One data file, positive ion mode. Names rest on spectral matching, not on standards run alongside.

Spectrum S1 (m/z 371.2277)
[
89.059 ... 91 <C4H9O2+>
90.061 ... 4
103.038 ... 7 <C4H7O3+>
133.086 ... 100 <C6H13O3+>
134.090 ... 5
175.094 ... 4
177.078 ... 2
177.112 ... 61
178.115 ... 4
195.122 ... 3
221.141 ... 10
239.150 ... 7 <C10H23O6+>
259.112 ... 2
265.164 ... 5 <C12H25O6+>
283.165 ... 7
309.161 ... 6
327.202 ... 9 <C14H31O8+ loss of C2H4O>
339.009 ... 2
355.160 ... 5
371.228 ... 98 <C16H35O9+ (precursor)>
]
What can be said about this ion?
Ion formula C16H35O9+; adduct and structure open. Likely class: Organooxygen compounds. Confidence 0.99. Eluted at 2.7 min.

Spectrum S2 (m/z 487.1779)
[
166.085 ... 1
207.046 ... 1
208.052 ... 1
221.914 ... 1
239.086 ... 1
243.122 ... 1
283.077 ... 1
295.078 ... 1
311.020 ... 1
327.132 ... 1 <C18H19N2O4+>
361.184 ... 1
412.249 ... 1
429.170 ... 23 <C25H22FN4O2+ loss of C2H2O2>
430.090 ... 1
430.173 ... 7
443.214 ... 3
467.165 ... 3
481.155 ... 1
484.175 ... 2
485.144 ... 2
485.179 ... 1
487.176 ... 100 <C27H24FN4O4+ (precursor)>
]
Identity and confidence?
Level 4: C27H23FN4O4 | [M+H]+. Eluted at 2.9 min.

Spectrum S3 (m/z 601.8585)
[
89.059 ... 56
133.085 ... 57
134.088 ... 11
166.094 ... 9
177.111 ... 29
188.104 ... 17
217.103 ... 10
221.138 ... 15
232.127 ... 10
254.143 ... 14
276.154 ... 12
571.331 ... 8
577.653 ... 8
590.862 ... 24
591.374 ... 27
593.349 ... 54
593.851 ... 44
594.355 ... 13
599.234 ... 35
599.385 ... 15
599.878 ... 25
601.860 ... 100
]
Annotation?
Not annotated. Eluted at 3.8 min.

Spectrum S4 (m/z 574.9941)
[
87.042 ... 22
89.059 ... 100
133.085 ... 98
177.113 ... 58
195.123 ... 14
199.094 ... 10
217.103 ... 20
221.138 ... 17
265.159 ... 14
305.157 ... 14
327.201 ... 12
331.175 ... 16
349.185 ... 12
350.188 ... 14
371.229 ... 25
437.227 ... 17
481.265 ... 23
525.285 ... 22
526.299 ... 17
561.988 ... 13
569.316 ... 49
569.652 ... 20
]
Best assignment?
Not annotated. Eluted at 3.8 min.

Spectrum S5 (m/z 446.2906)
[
76.040 ... 13 <C2H6NO2+>
157.100 ... 12
158.082 ... 10 <C7H12NO3+>
169.102 ... 11 <C13H13+>
183.116 ... 14 <C14H15+>
195.119 ... 13
199.149 ... 11
209.131 ... 22 <C16H17+>
227.143 ... 20 <C16H19O+>
235.148 ... 8 <C18H19+>
236.146 ... 10
253.157 ... 18 <C18H21O+>
317.227 ... 23 <C24H29+>
328.190 ... 9 <C20H26NO3+>
335.237 ... 71 <C24H31O+>
336.239 ... 21
353.248 ... 40 <C24H33O2+ loss of C2H7NO3>
371.254 ... 9
410.269 ... 47 <C26H36NO3+ loss of 2 H2O>
411.268 ... 15
428.281 ... 67 <C26H38NO4+ loss of H2O>
446.289 ... 100 <C26H40NO5+ (precursor)>
]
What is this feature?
Ion formula C26H40NO5+; adduct and structure open. Likely class: Steroids and steroid derivatives. Confidence 0.98. Eluted at 4.1 min.

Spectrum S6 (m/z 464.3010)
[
157.101 ... 4 <C12H13+>
169.101 ... 4
183.117 ... 5 <C14H15+>
199.148 ... 6 <C15H19+>
209.133 ... 7 <C16H17+>
227.144 ... 14 <C16H19O+>
235.148 ... 5 <C18H19+>
253.158 ... 6 <C18H21O+>
317.227 ... 11 <C24H29+>
335.237 ... 50 <C24H31O+>
336.240 ... 12
353.248 ... 16 <C24H33O2+>
354.251 ... 4
371.261 ... 4
410.269 ... 35 <C26H36NO3+ loss of 3 H2O>
411.273 ... 10
428.280 ... 56 <C26H38NO4+ loss of 2 H2O>
429.284 ... 15
446.290 ... 100 <C26H40NO5+ loss of H2O>
447.295 ... 26
448.298 ... 5
464.301 ... 16 <C26H42NO6+ (precursor)>
]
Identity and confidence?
Ion formula C26H42NO6+; adduct and structure open. Likely class: Steroids and steroid derivatives. Confidence 1.00. Eluted at 4.1 min.

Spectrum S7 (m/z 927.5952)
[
199.150 ... 6
209.132 ... 8 <C16H17+>
227.143 ... 11 <C16H19O+>
235.146 ... 4
253.158 ... 7 <C18H21O+>
317.227 ... 18 <C24H29+>
318.229 ... 7
335.237 ... 74 <C24H31O+>
336.241 ... 17
353.247 ... 27 <C24H33O2+>
354.252 ... 7
410.269 ... 33 <C26H36NO3+>
411.274 ... 11
428.279 ... 61 <C26H38NO4+>
429.282 ... 18
446.290 ... 94 <C26H40NO5+>
447.295 ... 26
448.298 ... 5
464.301 ... 100 <C26H42NO6+>
465.305 ... 30
466.306 ... 4
927.594 ... 52 <C52H83N2O12+ (precursor)>
]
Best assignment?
Ion formula C52H83N2O12+; adduct and structure open. Confidence 0.97. Eluted at 4.1 min.

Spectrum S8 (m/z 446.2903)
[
145.101 ... 5 <C11H13+>
158.081 ... 5 <C7H12NO3+>
175.110 ... 8
197.131 ... 11 <C15H17+>
199.149 ... 9 <C15H19+>
209.133 ... 14 <C16H17+>
223.146 ... 6
225.167 ... 6
227.144 ... 18
228.149 ... 6
235.146 ... 6 <C18H19+>
253.158 ... 10 <C18H21O+>
317.223 ... 10
318.233 ... 5
335.238 ... 54 <C24H31O+>
336.240 ... 17
353.246 ... 18 <C24H33O2+ loss of C2H7NO3>
410.265 ... 23 <C26H36NO3+ loss of 2 H2O>
411.267 ... 8
428.280 ... 48 <C26H38NO4+ loss of H2O>
429.286 ... 14 <C26H39NO4+•>
446.289 ... 100 <C26H40NO5+ (precursor)>
]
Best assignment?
Ion formula C26H40NO5+; adduct and structure open. Likely class: Steroids and steroid derivatives. Confidence 0.98. May be an in-source fragment of S6. Eluted at 4.1 min.

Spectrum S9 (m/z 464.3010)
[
157.101 ... 4
183.117 ... 4
199.147 ... 7 <C15H19+>
209.132 ... 9 <C16H17+>
227.143 ... 13 <C16H19O+>
235.148 ... 6 <C18H19+>
253.158 ... 8 <C18H21O+>
317.226 ... 14 <C24H29+>
318.232 ... 4
335.237 ... 54 <C24H31O+>
336.240 ... 13
353.247 ... 16 <C24H33O2+>
354.251 ... 5
371.259 ... 5 <C24H35O3+ loss of C2H7NO3>
410.270 ... 35 <C26H36NO3+ loss of 3 H2O>
411.272 ... 12
428.280 ... 61 <C26H38NO4+ loss of 2 H2O>
429.283 ... 15
446.290 ... 100 <C26H40NO5+ loss of H2O>
447.294 ... 27
448.295 ... 4
464.301 ... 17 <C26H42NO6+ (precursor)>
]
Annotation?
Ion C26H42NO6+, likely [M+H]+ of C26H41NO6; structure open. Likely class: Steroids and steroid derivatives. Confidence 0.96. Eluted at 4.1 min.
Ranked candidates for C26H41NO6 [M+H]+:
7-oxo-glycodeoxycholate, CC(CCC(=O)NCC(=O)O)C1CCC2C3C(=O)CC4CC(O)CCC4(C)C3CC(O)C12C, p=0.44
not listed, p=0.56

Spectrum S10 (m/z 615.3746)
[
129.090 ... 10 <C7H13O2+>
130.096 ... 5
145.107 ... 7
171.115 ... 9
177.111 ... 5
213.165 ... 5 <C16H21+>
241.195 ... 5 <C18H25+>
253.198 ... 7
255.211 ... 5 <C19H27+>
349.289 ... 13
367.302 ... 15
385.309 ... 100 <C26H41O2+>
386.316 ... 23
403.321 ... 67 <C26H43O3+>
404.322 ... 18
405.332 ... 6
421.329 ... 17 <C26H45O4+>
439.345 ... 5
561.346 ... 14
562.355 ... 7
579.353 ... 14 <C32H51O9+ loss of 2 H2O>
580.361 ... 13 <C32H52O9+•>
]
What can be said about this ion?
Ion C32H55O11+, likely [M+H]+ of C32H54O11; structure open. Likely class: Steroids and steroid derivatives. Confidence 0.94. Eluted at 4.4 min.

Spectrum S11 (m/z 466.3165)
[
157.101 ... 3 <C12H13+>
158.081 ... 6 <C7H12NO3+ (piece *C(C)CCC(=O)NCC(=O)O)>
159.117 ... 3 <C12H15+>
183.117 ... 3 <C14H15+>
199.148 ... 6 <C15H19+>
209.132 ... 7 <C16H17+>
211.147 ... 4 <C16H19+>
213.164 ... 7 <C16H21+>
227.143 ... 7 <C16H19O+>
227.180 ... 3 <C17H23+>
319.242 ... 11 <C24H31+>
337.252 ... 28 <C24H33O+>
338.256 ... 7
412.285 ... 100 <C26H38NO3+ loss of 3 H2O>
413.288 ... 30
414.292 ... 4
430.295 ... 63 <C26H40NO4+ loss of 2 H2O>
431.299 ... 19
432.300 ... 3
448.306 ... 18 <C26H42NO5+ loss of H2O>
449.309 ... 6
466.317 ... 12 <C26H44NO6+ (precursor)>
]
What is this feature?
C26H43NO6, seen as [M+H]+. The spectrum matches glycocholic acid, C(NC(=O)CCC(C)C1CCC2C3C(O)CC4CC(O)CCC4(C)C3CC(O)C12C)C(=O)O (MSI level 2). Eluted at 4.4 min.

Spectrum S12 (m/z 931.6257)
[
158.081 ... 3
199.148 ... 4
209.133 ... 5 <C16H17+>
211.147 ... 3
213.163 ... 4 <C16H21+>
227.143 ... 7 <C16H19O+>
227.179 ... 3
319.242 ... 11 <C24H31+>
320.246 ... 3
337.253 ... 34 <C24H33O+>
338.256 ... 8
412.285 ... 100 <C26H38NO3+>
413.288 ... 29
414.292 ... 5
430.296 ... 49 <C26H40NO4+>
431.299 ... 14
448.306 ... 19 <C26H42NO5+>
449.309 ... 5
466.317 ... 59 <C26H44NO6+>
467.319 ... 18
468.324 ... 3
931.626 ... 27 <C52H87N2O12+ (precursor)>
]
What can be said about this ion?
Ion formula C52H87N2O12+; adduct and structure open. Likely class: Steroids and steroid derivatives. Confidence 1.00. Eluted at 4.4 min.

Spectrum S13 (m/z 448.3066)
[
76.039 ... 5 <C2H6NO2+>
147.114 ... 4
158.081 ... 10 <C7H12NO3+>
159.117 ... 5 <C12H15+>
171.117 ... 4 <C13H15+>
185.130 ... 4
199.148 ... 9 <C15H19+>
201.165 ... 4
209.132 ... 7 <C16H17+>
211.148 ... 7 <C16H19+>
213.163 ... 9 <C16H21+>
227.143 ... 9 <C16H19O+>
227.177 ... 4
295.245 ... 4
319.241 ... 14 <C24H31+>
337.254 ... 28 <C24H33O+>
412.285 ... 100 <C26H38NO3+ loss of 2 H2O>
413.287 ... 20
414.293 ... 4
430.295 ... 33 <C26H40NO4+ loss of H2O>
431.295 ... 7
448.305 ... 12 <C26H42NO5+ (precursor)>
]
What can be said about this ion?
Ion formula C26H42NO5+; adduct and structure open. Likely class: Steroids and steroid derivatives. Confidence 1.00. Eluted at 4.4 min.

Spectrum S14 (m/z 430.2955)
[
76.039 ... 6 <C2H6NO2+>
157.101 ... 5 <C12H13+>
158.082 ... 11 <C7H12NO3+>
159.117 ... 5 <C12H15+>
171.115 ... 5
183.118 ... 5
185.134 ... 5
199.147 ... 11 <C15H19+>
209.133 ... 12 <C16H17+>
211.148 ... 6 <C16H19+>
213.166 ... 9
225.163 ... 5 <C17H21+>
227.144 ... 8 <C16H19O+>
227.179 ... 5 <C17H23+>
319.243 ... 11 <C24H31+>
320.248 ... 4
337.253 ... 31 <C24H33O+ loss of C2H7NO3>
338.256 ... 8
412.285 ... 100 <C26H38NO3+ loss of H2O>
413.289 ... 26
414.295 ... 4
430.295 ... 46 <C26H40NO4+ (precursor)>
]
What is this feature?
Ion formula C26H40NO4+; adduct and structure open. Likely class: Steroids and steroid derivatives. Confidence 1.00. Eluted at 4.4 min.

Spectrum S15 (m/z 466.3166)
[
157.101 ... 3 <C12H13+>
158.081 ... 6 <C7H12NO3+ (piece *C(C)CCC(=O)NCC(=O)O)>
159.117 ... 4 <C12H15+>
183.117 ... 3 <C14H15+>
185.133 ... 3 <C14H17+>
199.148 ... 6 <C15H19+>
209.133 ... 7 <C16H17+>
211.148 ... 4 <C16H19+>
213.164 ... 6 <C16H21+>
227.143 ... 7 <C16H19O+>
227.180 ... 4 <C17H23+>
319.242 ... 10 <C24H31+>
337.253 ... 30 <C24H33O+>
338.256 ... 8
412.285 ... 100 <C26H38NO3+ loss of 3 H2O>
413.288 ... 29
414.292 ... 5
430.296 ... 61 <C26H40NO4+ loss of 2 H2O>
431.299 ... 18
448.306 ... 18 <C26H42NO5+ loss of H2O>
449.309 ... 5
466.317 ... 13 <C26H44NO6+ (precursor)>
]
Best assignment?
[M+H]+, C26H43NO6, CC(CCC(=O)NCC(=O)O)C1CCC2C3C(O)CC4CC(O)CCC4(C)C3CC(O)C12C, glycocholic acid [level 2]. Compound class: Lipids and lipid-like molecules > Steroids and steroid derivatives. Eluted at 4.4 min.

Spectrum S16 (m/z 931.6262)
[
158.081 ... 3
199.148 ... 5 <C15H19+>
209.132 ... 6 <C16H17+>
211.148 ... 3
213.164 ... 6 <C16H21+>
227.143 ... 8 <C16H19O+>
227.180 ... 3
319.242 ... 11 <C24H31+>
320.246 ... 3
337.253 ... 33 <C24H33O+>
338.256 ... 8
412.285 ... 100 <C26H38NO3+>
413.288 ... 28
414.292 ... 5
430.296 ... 48 <C26H40NO4+>
431.299 ... 13
448.306 ... 19 <C26H42NO5+>
449.310 ... 5
466.317 ... 59 <C26H44NO6+>
467.320 ... 17
468.323 ... 3
931.627 ... 28 <C52H87N2O12+ (precursor)>
]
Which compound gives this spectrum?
Ion formula C52H87N2O12+; adduct and structure open. Likely class: Steroids and steroid derivatives. Confidence 1.00. Eluted at 4.4 min.

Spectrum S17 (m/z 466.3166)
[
158.081 ... 6 <C7H12NO3+ (piece *C(C)CCC(=O)NCC(=O)O)>
159.117 ... 3 <C12H15+>
171.116 ... 3 <C13H15+>
183.117 ... 3 <C14H15+>
185.133 ... 3 <C14H17+>
199.148 ... 6 <C15H19+>
209.132 ... 7 <C16H17+>
211.148 ... 3 <C16H19+>
213.164 ... 6 <C16H21+>
227.143 ... 7 <C16H19O+>
227.179 ... 4 <C17H23+>
319.242 ... 12 <C24H31+>
337.253 ... 31 <C24H33O+>
338.256 ... 8
412.285 ... 100 <C26H38NO3+ loss of 3 H2O>
413.288 ... 29
414.291 ... 4
430.295 ... 58 <C26H40NO4+ loss of 2 H2O>
431.299 ... 17
448.306 ... 17 <C26H42NO5+ loss of H2O>
449.310 ... 5
466.316 ... 11 <C26H44NO6+ (precursor)>
]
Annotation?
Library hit: glycocholic acid; C26H43NO6; [M+H]+; CC(CCC(=O)NCC(=O)O)C1CCC2C3C(O)CC4CC(O)CCC4(C)C3CC(O)C12C. Regioisomers cannot be ruled out by MS2. Belongs to Lipids and lipid-like molecules > Steroids and steroid derivatives. Eluted at 4.4 min.

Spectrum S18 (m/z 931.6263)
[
158.081 ... 3
199.148 ... 4
209.133 ... 6 <C16H17+>
213.164 ... 5 <C16H21+>
227.143 ... 7 <C16H19O+>
227.180 ... 2
319.242 ... 11 <C24H31+>
320.245 ... 3
337.253 ... 32 <C24H33O+>
338.256 ... 8
412.285 ... 100 <C26H38NO3+>
413.288 ... 28
414.291 ... 4
430.295 ... 50 <C26H40NO4+>
431.299 ... 14
432.303 ... 3
448.306 ... 20 <C26H42NO5+>
449.310 ... 6
466.317 ... 67 <C26H44NO6+>
467.320 ... 19
468.322 ... 3
931.627 ... 32 <C52H87N2O12+ (precursor)>
]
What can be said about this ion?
Ion formula C52H87N2O12+; adduct and structure open. Likely class: Steroids and steroid derivatives. Confidence 1.00. Eluted at 4.4 min.

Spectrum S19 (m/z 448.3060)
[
76.038 ... 5
145.102 ... 5 <C11H13+>
157.102 ... 5 <C12H13+>
158.080 ... 8 <C7H12NO3+>
171.117 ... 6 <C13H15+>
183.117 ... 5 <C14H15+>
185.132 ... 6 <C14H17+>
199.147 ... 7 <C15H19+>
209.131 ... 6 <C16H17+>
211.147 ... 5 <C16H19+>
213.164 ... 9 <C16H21+>
227.143 ... 8 <C16H19O+>
295.205 ... 5
319.241 ... 11 <C24H31+>
320.247 ... 6
337.252 ... 38 <C24H33O+>
338.254 ... 10
412.285 ... 100 <C26H38NO3+ loss of 2 H2O>
413.288 ... 29
430.293 ... 44 <C26H40NO4+ loss of H2O>
431.296 ... 13
448.303 ... 12 <C26H42NO5+ (precursor)>
]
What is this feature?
Ion formula C26H42NO5+; adduct and structure open. Likely class: Steroids and steroid derivatives. Confidence 1.00. Eluted at 4.4 min.

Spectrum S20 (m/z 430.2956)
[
76.039 ... 4
145.100 ... 4
158.081 ... 9 <C7H12NO3+>
183.117 ... 3
185.132 ... 5 <C14H17+>
197.131 ... 3
199.148 ... 8 <C15H19+>
209.132 ... 8 <C16H17+>
211.146 ... 5
213.165 ... 7 <C16H21+>
225.162 ... 4
227.143 ... 11 <C16H19O+>
227.178 ... 4 <C17H23+>
243.175 ... 3
295.242 ... 5 <C22H31+>
319.242 ... 11 <C24H31+>
320.248 ... 3
337.253 ... 44 <C24H33O+ loss of C2H7NO3>
338.254 ... 9
412.285 ... 100 <C26H38NO3+ loss of H2O>
413.288 ... 20
430.295 ... 51 <C26H40NO4+ (precursor)>
]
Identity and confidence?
Ion formula C26H40NO4+; adduct and structure open. Confidence 1.00. Eluted at 4.4 min.

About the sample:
Organism or sample type: Homo sapiens
MS platform: maXis
Study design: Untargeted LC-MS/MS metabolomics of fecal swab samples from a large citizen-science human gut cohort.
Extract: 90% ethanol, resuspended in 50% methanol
Clinical group: unhealthy (not otherwise specified)
Material: feces
Title: AmericanGut3K dataset
